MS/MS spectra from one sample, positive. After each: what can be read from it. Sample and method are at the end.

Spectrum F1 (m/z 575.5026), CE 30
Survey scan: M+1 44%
* 55.054 <34> "C4H7+"
* 57.070 <19> "C4H9+"
* 67.054 <60> "C5H7+"
* 69.070 <100> "C5H9+"
* 79.054 <16> "C6H7+"
* 80.041 <15>
* 81.070 <66> "C6H9+"
* 83.085 <60> "C6H11+"
* 90.062 <16>
* 92.008 <19>
* 92.014 <15>
* 95.085 <95> "C7H11+"
* 97.101 <40> "C7H13+"
* 99.080 <19> "C6H11O+"
* 107.085 <17> "C8H11+"
* 109.101 <37> "C8H13+"
* 121.101 <28> "C9H13+"
* 123.881 <17>
* 135.117 <40> "C10H15+"
* 149.133 <19> "C11H17+"
* 301.971 <18>
* 333.841 <19>
* 575.499 <86> "C37H67O4+ (precursor)"
ID: Ion formula C37H67O4+; adduct and structure open. Estimated probability 0.99. RT 24.7 min.

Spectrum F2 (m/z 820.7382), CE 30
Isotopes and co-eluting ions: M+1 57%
* 57.070 <16> "C4H9+"
* 67.054 <18> "C5H7+"
* 69.070 <23> "C5H9+"
* 71.085 <15> "C5H11+"
* 81.070 <32> "C6H9+"
* 83.085 <29> "C6H11+"
* 85.101 <7> "C6H13+"
* 93.070 <9> "C7H9+"
* 95.085 <33> "C7H11+"
* 97.101 <20> "C7H13+"
* 107.085 <6> "C8H11+"
* 109.101 <19> "C8H13+"
* 111.117 <9> "C8H15+"
* 121.101 <19> "C9H13+"
* 123.117 <15> "C9H15+"
* 135.117 <16> "C10H15+"
* 137.132 <9> "C10H17+"
* 149.132 <6> "C11H17+"
* 219.211 <7> "C16H27+"
* 237.221 <14> "C16H29O+"
* 521.455 <17> "C33H61O4+"
* 533.453 <9>
* 535.472 <9> "C34H63O4+"
* 547.471 <39> "C35H63O4+"
* 549.484 <100>
* 561.487 <6> "C36H65O4+"
* 563.499 <5>
* 575.500 <12>
ID: Lipid: TG 48:2 (C51H94O6, [M+NH4]+). Sum composition; the individual chains are not resolved. RT 24.7 min.

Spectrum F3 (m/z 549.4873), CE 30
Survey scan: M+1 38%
* 55.054 <23> "C4H7+"
* 57.070 <59> "C4H9+"
* 61.054 <7>
* 67.054 <41> "C5H7+"
* 69.070 <56> "C5H9+"
* 71.085 <50> "C5H11+"
* 81.070 <75> "C6H9+"
* 83.085 <47> "C6H11+"
* 85.065 <6> "C5H9O+"
* 85.101 <27> "C6H13+"
* 92.010 <21>
* 93.070 <16> "C7H9+"
* 95.085 <88> "C7H11+"
* 97.101 <48> "C7H13+"
* 102.127 <7>
* 107.086 <10> "C8H11+"
* 109.101 <52> "C8H13+"
* 111.117 <17> "C8H15+"
* 121.101 <27> "C9H13+"
* 123.117 <33> "C9H15+"
* 125.132 <6> "C9H17+"
* 135.116 <29> "C10H15+"
* 137.133 <17> "C10H17+"
* 149.132 <7> "C11H17+"
* 151.148 <7> "C11H19+"
* 237.221 <11> "C16H29O+"
* 239.235 <6>
* 549.484 <100> "C35H65O4+ (precursor)"
ID: Ion formula C35H65O4+; adduct and structure open. Likely class: Glycerolipids. Estimated probability 1.00. Possibly an in-source product of F2. RT 24.7 min.

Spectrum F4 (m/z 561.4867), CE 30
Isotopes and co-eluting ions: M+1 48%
* 55.054 <24> "C4H7+"
* 57.070 <26> "C4H9+"
* 67.054 <63> "C5H7+"
* 69.070 <100> "C5H9+"
* 81.070 <88> "C6H9+"
* 83.086 <74> "C6H11+"
* 95.085 <90> "C7H11+"
* 97.101 <40> "C7H13+"
* 109.100 <31> "C8H13+"
* 121.101 <50> "C9H13+"
* 125.925 <25>
* 135.117 <44> "C10H15+"
* 237.223 <30>
* 264.853 <29>
* 321.250 <27>
* 527.853 <27>
* 533.372 <28>
* 561.487 <89> "C36H65O4+ (precursor)"
ID: Ion formula C36H65O4+; adduct and structure open. Estimated probability 0.99. RT 24.7 min.

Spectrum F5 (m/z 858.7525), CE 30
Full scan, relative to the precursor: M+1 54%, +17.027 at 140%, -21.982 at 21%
* 67.054 <46> "C5H7+"
* 69.070 <45> "C5H9+"
* 71.085 <27> "C5H11+"
* 79.054 <19> "C6H7+"
* 81.070 <98> "C6H9+"
* 83.085 <56> "C6H11+"
* 85.101 <21> "C6H13+"
* 91.054 <17> "C7H7+"
* 93.070 <52> "C7H9+"
* 95.085 <100> "C7H11+"
* 97.101 <32> "C7H13+"
* 107.086 <35> "C8H11+"
* 109.101 <58> "C8H13+"
* 111.116 <18> "C8H15+"
* 119.085 <20> "C9H11+"
* 121.101 <70> "C9H13+"
* 123.116 <37> "C9H15+"
* 135.117 <51> "C10H15+"
* 149.132 <16> "C11H17+"
* 163.147 <17> "C12H19+"
* 243.210 <19> "C18H27+"
* 311.258 <36> "C19H35O3+"
* 535.471 <30> "C34H63O4+"
* 549.480 <18>
* 561.489 <50>
* 563.500 <63>
* 573.486 <17> "C37H65O4+"
* 587.501 <38> "C38H67O4+"
ID: Level 3: TG 51:4 | C54H96O6 | [M+NH4]+. RT 24.7 min.

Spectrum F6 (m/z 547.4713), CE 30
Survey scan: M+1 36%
* 55.054 <44> "C4H7+"
* 57.070 <19> "C4H9+"
* 67.054 <58> "C5H7+"
* 69.070 <92> "C5H9+"
* 71.085 <9> "C5H11+"
* 79.054 <17> "C6H7+"
* 81.070 <100> "C6H9+"
* 83.085 <73> "C6H11+"
* 85.101 <7> "C6H13+"
* 92.011 <16>
* 93.070 <35> "C7H9+"
* 95.085 <100> "C7H11+"
* 97.064 <6> "C6H9O+"
* 97.101 <55> "C7H13+"
* 107.085 <28> "C8H11+"
* 109.101 <37> "C8H13+"
* 111.080 <11> "C7H11O+"
* 111.117 <16> "C8H15+"
* 121.101 <70> "C9H13+"
* 123.116 <34> "C9H15+"
* 125.096 <6> "C8H13O+"
* 135.117 <54> "C10H15+"
* 137.132 <19> "C10H17+"
* 149.132 <25> "C11H17+"
* 163.148 <7> "C12H19+"
* 219.210 <17> "C16H27+"
* 237.219 <26>
* 547.472 <88> "C35H63O4+ (precursor)"
ID: Ion formula C35H63O4+; adduct and structure open. Likely class: Glycerolipids. Estimated probability 0.99. RT 24.7 min.

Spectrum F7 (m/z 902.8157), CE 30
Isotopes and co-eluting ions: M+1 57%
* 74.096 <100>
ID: Ion formula C57H108NO6+; adduct and structure open. Likely class: Glycerolipids. Estimated probability 0.98. RT 24.7 min.

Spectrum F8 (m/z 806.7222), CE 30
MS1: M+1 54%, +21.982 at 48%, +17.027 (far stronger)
* 57.070 <67> "C4H9+"
* 67.054 <49> "C5H7+"
* 69.070 <32> "C5H9+"
* 71.085 <65> "C5H11+"
* 81.070 <77> "C6H9+"
* 83.085 <43> "C6H11+"
* 85.101 <45> "C6H13+"
* 92.011 <38>
* 95.085 <100> "C7H11+"
* 97.101 <41> "C7H13+"
* 107.086 <17> "C8H11+"
* 109.101 <65> "C8H13+"
* 111.116 <16> "C8H15+"
* 121.101 <27> "C9H13+"
* 123.116 <26> "C9H15+"
* 135.117 <24> "C10H15+"
* 137.133 <22> "C10H17+"
* 149.132 <12> "C11H17+"
* 219.210 <12> "C16H27+"
* 299.257 <19> "C18H35O3+"
* 313.272 <16>
* 533.455 <56> "C34H61O4+"
* 535.471 <90> "C34H63O4+"
* 537.486 <63> "C34H65O4+"
* 547.472 <55> "C35H63O4+"
* 549.482 <35>
* 561.493 <11>
* 563.500 <26> "C36H67O4+"
ID: triacylglycerol; TG 47:2; C50H92O6; [M+NH4]+. RT 24.8 min.

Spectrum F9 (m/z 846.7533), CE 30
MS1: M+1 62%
* 63.945 <5>
* 67.054 <18> "C5H7+"
* 69.070 <26> "C5H9+"
* 71.085 <6> "C5H11+"
* 79.054 <4>
* 81.070 <29> "C6H9+"
* 83.085 <26> "C6H11+"
* 92.011 <5>
* 93.070 <11> "C7H9+"
* 95.085 <33> "C7H11+"
* 97.101 <21> "C7H13+"
* 107.086 <7> "C8H11+"
* 109.101 <16> "C8H13+"
* 111.080 <4>
* 111.117 <7> "C8H15+"
* 121.101 <28> "C9H13+"
* 123.116 <11> "C9H15+"
* 135.117 <20> "C10H15+"
* 137.132 <6> "C10H17+"
* 149.132 <8> "C11H17+"
* 219.211 <7> "C16H27+"
* 237.221 <14> "C16H29O+"
* 265.252 <8> "C18H33O+"
* 311.259 <7>
* 547.472 <51> "C35H63O4+"
* 561.487 <7> "C36H65O4+"
* 575.500 <100>
ID: [M+NH4]+ of TG 50:3, C53H96O6 (rule-based lipid annotation). Only the total of carbons and double bonds is known. RT 24.8 min.

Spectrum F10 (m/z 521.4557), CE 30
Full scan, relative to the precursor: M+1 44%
* 55.054 <25> "C4H7+"
* 57.070 <74> "C4H9+"
* 67.054 <44> "C5H7+"
* 69.070 <60> "C5H9+"
* 71.049 <6> "C4H7O+"
* 71.085 <64> "C5H11+"
* 74.096 <10>
* 79.054 <11> "C6H7+"
* 81.070 <78> "C6H9+"
* 83.085 <54> "C6H11+"
* 85.101 <31> "C6H13+"
* 92.011 <21>
* 93.070 <15> "C7H9+"
* 95.085 <100> "C7H11+"
* 97.101 <38> "C7H13+"
* 107.085 <10> "C8H11+"
* 109.101 <44> "C8H13+"
* 111.081 <6> "C7H11O+"
* 111.116 <16> "C8H15+"
* 121.101 <40> "C9H13+"
* 123.117 <28> "C9H15+"
* 135.116 <31> "C10H15+"
* 137.132 <12> "C10H17+"
* 149.132 <8> "C11H17+"
* 211.205 <13> "C14H27O+"
* 237.220 <12> "C16H29O+"
* 511.137 <6>
* 521.454 <70> "C33H61O4+ (precursor)"
ID: Ion formula C33H61O4+; adduct and structure open. Likely class: Glycerolipids. Estimated probability 0.99. RT 24.8 min.

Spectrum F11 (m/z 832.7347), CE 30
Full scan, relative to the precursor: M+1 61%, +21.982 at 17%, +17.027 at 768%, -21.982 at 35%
* 67.054 <53> "C5H7+"
* 69.070 <59> "C5H9+"
* 71.085 <35> "C5H11+"
* 79.054 <33> "C6H7+"
* 81.070 <91> "C6H9+"
* 83.085 <57> "C6H11+"
* 85.101 <19> "C6H13+"
* 93.070 <45> "C7H9+"
* 95.085 <100> "C7H11+"
* 97.101 <43> "C7H13+"
* 107.085 <21> "C8H11+"
* 109.101 <65> "C8H13+"
* 111.117 <26> "C8H15+"
* 121.101 <54> "C9H13+"
* 123.117 <30> "C9H15+"
* 135.117 <46> "C10H15+"
* 137.132 <17> "C10H17+"
* 149.132 <27> "C11H17+"
* 243.211 <16> "C18H27+"
* 299.258 <26>
* 313.273 <16> "C19H37O3+"
* 535.469 <39>
* 537.480 <32>
* 547.475 <20>
* 559.468 <44>
* 561.486 <50> "C36H65O4+"
* 563.500 <62> "C36H67O4+"
* 573.486 <28> "C37H65O4+"
ID: Level 3: TG 49:3 | C52H94O6 | [M+NH4]+. Only the total of carbons and double bonds is known. RT 24.8 min.

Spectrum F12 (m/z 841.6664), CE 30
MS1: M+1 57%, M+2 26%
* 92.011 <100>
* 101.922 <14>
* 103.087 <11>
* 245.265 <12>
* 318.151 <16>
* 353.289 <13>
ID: Tentative composition C51H94KO6+. RT 24.8 min.

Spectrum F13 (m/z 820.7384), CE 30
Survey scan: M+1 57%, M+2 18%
* 57.070 <18> "C4H9+"
* 61.054 <4>
* 67.054 <17> "C5H7+"
* 69.070 <23> "C5H9+"
* 71.085 <13> "C5H11+"
* 79.054 <4> "C6H7+"
* 81.070 <27> "C6H9+"
* 83.085 <27> "C6H11+"
* 85.101 <10> "C6H13+"
* 93.069 <8> "C7H9+"
* 95.085 <33> "C7H11+"
* 97.101 <15> "C7H13+"
* 107.085 <5> "C8H11+"
* 109.101 <17> "C8H13+"
* 111.117 <8> "C8H15+"
* 121.101 <18> "C9H13+"
* 123.117 <13> "C9H15+"
* 135.117 <16> "C10H15+"
* 137.132 <6> "C10H17+"
* 149.131 <7> "C11H17+"
* 163.148 <4>
* 219.210 <7> "C16H27+"
* 237.221 <13> "C16H29O+"
* 239.235 <6>
* 313.273 <4>
* 521.456 <6> "C33H61O4+"
* 547.472 <51> "C35H63O4+"
* 549.484 <100>
ID: triacylglycerol; TG 48:2; C51H94O6; [M+NH4]+. RT 24.8 min.

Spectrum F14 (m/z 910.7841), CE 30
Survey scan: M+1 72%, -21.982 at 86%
* 67.054 <50> "C5H7+"
* 69.070 <24> "C5H9+"
* 71.086 <22> "C5H11+"
* 81.070 <100> "C6H9+"
* 83.086 <37> "C6H11+"
* 85.101 <17> "C6H13+"
* 91.054 <33> "C7H7+"
* 92.007 <37>
* 92.014 <27>
* 93.070 <38> "C7H9+"
* 95.085 <96> "C7H11+"
* 97.101 <39> "C7H13+"
* 105.070 <32> "C8H9+"
* 107.058 <17>
* 109.101 <41> "C8H13+"
* 119.086 <22> "C9H11+"
* 121.101 <42> "C9H13+"
* 123.117 <27> "C9H15+"
* 131.086 <27> "C10H11+"
* 135.117 <30> "C10H15+"
* 143.984 <17>
* 145.101 <26> "C11H13+"
* 159.117 <21> "C12H15+"
* 201.164 <21> "C15H21+"
* 563.500 <83>
* 623.502 <43> "C41H67O4+"
* 639.532 <45> "C42H71O4+"
* 655.952 <17>
ID: [M+NH4]+ of TG 55:6, C58H100O6 (rule-based lipid annotation). Sum composition; the individual chains are not resolved. RT 24.8 min.

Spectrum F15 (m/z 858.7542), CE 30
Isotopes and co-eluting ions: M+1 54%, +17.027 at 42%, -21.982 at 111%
* 67.054 <55> "C5H7+"
* 69.070 <45> "C5H9+"
* 71.085 <47> "C5H11+"
* 79.054 <30> "C6H7+"
* 81.070 <82> "C6H9+"
* 83.086 <53> "C6H11+"
* 85.101 <31> "C6H13+"
* 91.054 <19> "C7H7+"
* 93.070 <50> "C7H9+"
* 95.085 <100> "C7H11+"
* 97.101 <35> "C7H13+"
* 105.070 <18> "C8H9+"
* 107.086 <38> "C8H11+"
* 109.101 <56> "C8H13+"
* 121.101 <66> "C9H13+"
* 123.117 <27> "C9H15+"
* 131.085 <18> "C10H11+"
* 135.117 <42> "C10H15+"
* 145.101 <17> "C11H13+"
* 149.132 <17> "C11H17+"
* 299.258 <32> "C18H35O3+"
* 311.257 <33> "C19H35O3+"
* 313.274 <23> "C19H37O3+"
* 535.471 <76> "C34H63O4+"
* 537.488 <18> "C34H65O4+"
* 549.482 <59>
* 563.498 <43>
* 587.499 <16>
ID: Tentative composition C54H100NO6+. RT 24.8 min.

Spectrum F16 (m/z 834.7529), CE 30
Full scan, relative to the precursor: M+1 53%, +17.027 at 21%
* 67.054 <22> "C5H7+"
* 69.070 <30> "C5H9+"
* 71.085 <15> "C5H11+"
* 81.070 <43> "C6H9+"
* 83.085 <35> "C6H11+"
* 85.101 <8> "C6H13+"
* 92.011 <5>
* 93.069 <10> "C7H9+"
* 95.085 <46> "C7H11+"
* 97.101 <27> "C7H13+"
* 107.085 <8> "C8H11+"
* 109.101 <24> "C8H13+"
* 111.117 <14> "C8H15+"
* 121.101 <27> "C9H13+"
* 123.117 <17> "C9H15+"
* 135.116 <20> "C10H15+"
* 137.132 <12> "C10H17+"
* 149.132 <10> "C11H17+"
* 219.211 <6> "C16H27+"
* 237.221 <16> "C16H29O+"
* 311.257 <7> "C19H35O3+"
* 313.273 <5> "C19H37O3+"
* 535.470 <19> "C34H63O4+"
* 547.472 <38> "C35H63O4+"
* 549.483 <29>
* 561.487 <16> "C36H65O4+"
* 563.500 <100>
* 575.497 <15>
ID: triacylglycerol; TG 49:2; C52H96O6; [M+NH4]+. RT 24.9 min.

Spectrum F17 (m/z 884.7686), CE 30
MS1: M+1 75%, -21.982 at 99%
* 67.054 <58> "C5H7+"
* 69.070 <45> "C5H9+"
* 71.085 <34> "C5H11+"
* 79.054 <28> "C6H7+"
* 81.070 <93> "C6H9+"
* 83.085 <54> "C6H11+"
* 91.054 <27> "C7H7+"
* 92.008 <21>
* 93.070 <30> "C7H9+"
* 95.085 <100> "C7H11+"
* 97.101 <45> "C7H13+"
* 105.070 <33> "C8H9+"
* 107.086 <25> "C8H11+"
* 109.101 <52> "C8H13+"
* 111.117 <21> "C8H15+"
* 117.069 <24> "C9H9+"
* 119.085 <41> "C9H11+"
* 121.101 <50> "C9H13+"
* 123.117 <29> "C9H15+"
* 131.085 <28> "C10H11+"
* 133.100 <33> "C10H13+"
* 135.117 <46> "C10H15+"
* 203.179 <58> "C15H23+"
* 269.225 <21> "C20H29+"
* 311.258 <28> "C19H35O3+"
* 327.290 <28> "C20H39O3+"
* 563.501 <82> "C36H67O4+"
* 597.487 <23> "C39H65O4+"
ID: Tentative composition C56H102NO6+. RT 24.9 min.

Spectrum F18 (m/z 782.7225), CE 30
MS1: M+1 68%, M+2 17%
* 55.054 <10> "C4H7+"
* 57.070 <53> "C4H9+"
* 67.054 <14> "C5H7+"
* 69.070 <26> "C5H9+"
* 71.085 <52> "C5H11+"
* 81.070 <46> "C6H9+"
* 83.085 <42> "C6H11+"
* 85.101 <35> "C6H13+"
* 92.010 <5>
* 95.085 <81> "C7H11+"
* 97.101 <34> "C7H13+"
* 109.101 <50> "C8H13+"
* 111.116 <16> "C8H15+"
* 123.117 <25> "C9H15+"
* 125.132 <5> "C9H17+"
* 132.051 <3>
* 137.132 <15> "C10H17+"
* 151.148 <6> "C11H19+"
* 211.206 <6>
* 239.236 <4> "C16H31O+"
* 495.438 <40>
* 509.454 <100> "C32H61O4+"
* 523.472 <65> "C33H63O4+"
* 537.486 <65> "C34H65O4+"
* 551.503 <23> "C35H67O4+"
* 565.519 <17> "C36H69O4+"
ID: [M+NH4]+ of TG 45:0, C48H92O6 (rule-based lipid annotation). RT 24.9 min.

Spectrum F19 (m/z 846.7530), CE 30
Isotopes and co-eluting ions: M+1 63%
* 67.054 <32> "C5H7+"
* 69.070 <30> "C5H9+"
* 71.085 <16> "C5H11+"
* 79.054 <7> "C6H7+"
* 81.070 <44> "C6H9+"
* 83.085 <36> "C6H11+"
* 85.101 <9> "C6H13+"
* 93.070 <11> "C7H9+"
* 95.085 <56> "C7H11+"
* 97.101 <19> "C7H13+"
* 107.085 <11> "C8H11+"
* 109.101 <29> "C8H13+"
* 111.080 <6> "C7H11O+"
* 111.117 <9> "C8H15+"
* 121.101 <31> "C9H13+"
* 123.117 <17> "C9H15+"
* 135.117 <24> "C10H15+"
* 137.132 <9> "C10H17+"
* 149.132 <12> "C11H17+"
* 163.147 <6> "C12H19+"
* 219.209 <6>
* 237.220 <13> "C16H29O+"
* 265.252 <6> "C18H33O+"
* 311.258 <12>
* 547.471 <34> "C35H63O4+"
* 549.484 <53>
* 573.489 <38>
* 575.500 <100>
ID: Lipid: TG 50:3 (C53H96O6, [M+NH4]+). RT 24.9 min.

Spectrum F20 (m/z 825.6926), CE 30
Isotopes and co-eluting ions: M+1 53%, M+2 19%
* 60.081 <4>
* 67.054 <8> "C5H7+"
* 69.070 <9> "C5H9+"
* 71.085 <11> "C5H11+"
* 74.096 <25>
* 81.070 <12> "C6H9+"
* 83.085 <15> "C6H11+"
* 92.009 <15>
* 95.085 <22> "C7H11+"
* 97.101 <7> "C7H13+"
* 107.085 <4> "C8H11+"
* 109.101 <8> "C8H13+"
* 121.101 <10> "C9H13+"
* 123.116 <5> "C9H15+"
* 135.117 <4> "C10H15+"
* 137.132 <4> "C10H17+"
* 143.932 <4>
* 149.133 <5> "C11H17+"
* 237.220 <5>
* 547.469 <14>
* 549.486 <27> "C35H65O4+"
* 557.799 <4>
* 569.454 <19> "C35H62NaO4+"
* 571.471 <32> "C37H63O4+"
* 605.780 <4>
* 678.287 <4>
* 765.460 <4>
* 825.693 <100> "C51H94NaO6+ (precursor)"
ID: Likely formula C51H94O6 ([M+Na]+, ion C51H94NaO6+). Likely class: Glycerolipids. Estimated probability 0.92. RT 24.9 min.

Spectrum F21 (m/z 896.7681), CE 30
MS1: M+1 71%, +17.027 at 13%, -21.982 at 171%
* 67.054 <47> "C5H7+"
* 69.070 <30> "C5H9+"
* 71.086 <53> "C5H11+"
* 79.054 <20> "C6H7+"
* 81.070 <46> "C6H9+"
* 83.085 <45> "C6H11+"
* 85.101 <30> "C6H13+"
* 91.054 <43> "C7H7+"
* 93.070 <26> "C7H9+"
* 95.085 <100> "C7H11+"
* 97.101 <29> "C7H13+"
* 105.069 <24> "C8H9+"
* 109.101 <42> "C8H13+"
* 117.070 <20> "C9H9+"
* 119.085 <24> "C9H11+"
* 121.101 <21> "C9H13+"
* 123.117 <24> "C9H15+"
* 131.085 <33> "C10H11+"
* 135.117 <19> "C10H15+"
* 145.101 <18> "C11H13+"
* 159.117 <18> "C12H15+"
* 161.131 <16> "C12H17+"
* 211.147 <17> "C16H19+"
* 313.274 <18>
* 549.482 <24>
* 551.502 <89> "C35H67O4+"
* 577.518 <38> "C37H69O4+"
* 623.502 <27> "C41H67O4+"
ID: Likely formula C57H98O6 ([M+NH4]+, ion C57H102NO6+). Likely class: Glycerolipids. Estimated probability 0.97. RT 24.9 min.

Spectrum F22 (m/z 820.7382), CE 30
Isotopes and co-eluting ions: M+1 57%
* 57.070 <24> "C4H9+"
* 67.054 <23> "C5H7+"
* 69.070 <25> "C5H9+"
* 71.085 <20> "C5H11+"
* 81.070 <37> "C6H9+"
* 83.085 <31> "C6H11+"
* 85.101 <15> "C6H13+"
* 93.070 <9> "C7H9+"
* 95.085 <43> "C7H11+"
* 97.101 <22> "C7H13+"
* 107.086 <9> "C8H11+"
* 109.101 <23> "C8H13+"
* 111.116 <9> "C8H15+"
* 121.101 <28> "C9H13+"
* 123.117 <17> "C9H15+"
* 135.116 <22> "C10H15+"
* 137.132 <9> "C10H17+"
* 149.132 <12> "C11H17+"
* 219.211 <7> "C16H27+"
* 237.220 <20> "C16H29O+"
* 239.237 <6> "C16H31O+"
* 311.257 <11> "C19H35O3+"
* 313.272 <10> "C19H37O3+"
* 521.457 <12> "C33H61O4+"
* 523.470 <6> "C33H63O4+"
* 547.472 <58> "C35H63O4+"
* 549.484 <100>
* 577.518 <7> "C37H69O4+"
ID: Level 3: TG 48:2 | C51H94O6 | [M+NH4]+. RT 24.9 min.

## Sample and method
Source: Mus musculus
Acquired on: Thermo Q Exactive Orbitrap
Time: 96 h
Material: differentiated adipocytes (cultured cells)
Genotype: wild type
Treatment: branched-chain fatty acid mix (iso-FA 16:0, iso-FA 17:0, anteiso-FA 17:0)
Strain: 3T3-L1
Dose: 100 uM
Project: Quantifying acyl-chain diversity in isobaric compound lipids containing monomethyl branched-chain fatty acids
